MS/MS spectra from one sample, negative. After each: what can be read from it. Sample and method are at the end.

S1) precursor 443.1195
- 59.0138	67 "C2H3O2-"
- 71.0137	23 "C3H3O2-"
- 89.0243	36 "C3H5O3-"
- 101.0242	14 "C4H5O3-"
- 134.0373	27 "C8H6O2-•"
- 149.0606	28 "C9H9O2-"
- 178.0269	32 "C9H6O4-•"
- 193.0505	100 "C10H9O4-"
- 219.0668	19 "C12H11O4-"
- 443.1178	23 "C19H23O12- (precursor)"
ID: Ion C19H23O12-, likely [M-H]- of C19H24O12; structure open. Energy setting: 27.5.

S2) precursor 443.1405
- 59.0138	22 "C2H3O2-"
- 87.0086	18 "C3H3O3-"
- 89.0242	13 "C3H5O3-"
- 101.0242	100 "C4H5O3-"
- 113.0242	6 "C5H5O3-"
- 125.0239	7 "C6H5O3-"
- 323.0986	18 "C12H19O10-"
- 341.1089	11 "C12H21O11-"
- 383.1196	16 "C14H23O12- (C2H4O2 lost)"
- 443.1388	6 "C16H27O14- (precursor)"
ID: The ion is C16H27O14-. Energy setting: 27.5.

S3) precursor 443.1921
- 59.0138	43 "C2H3O2-"
- 71.0138	19 "C3H3O2-"
- 73.0293	17 "C3H5O2-"
- 85.0293	9 "C4H5O2-"
- 89.0243	7 "C3H5O3-"
- 101.0243	22 "C4H5O3-"
- 113.0244	14 "C5H5O3-"
- 177.1284	5 "C12H17O-"
- 195.1387	5 "C12H19O2-"
- 443.1923	100 "C21H31O10- (precursor)"
ID: Ion C21H31O10-, likely [M-H]- of C21H32O10; structure open. Class: Prenol lipids. Energy setting: 27.5.
Possible structures for C21H32O10 [M-H]- (probability): dihydrophaseic acid 4-O-glucoside, CC(C=CC1(O)C2(C)COC1(C)CC(OC1OC(CO)C(O)C(O)C1O)C2)=CC(=O)O: 16%; other: 84%

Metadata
Species named by the depositors: Selaginella moellendorffii
Instrument: Q Exactive
Study: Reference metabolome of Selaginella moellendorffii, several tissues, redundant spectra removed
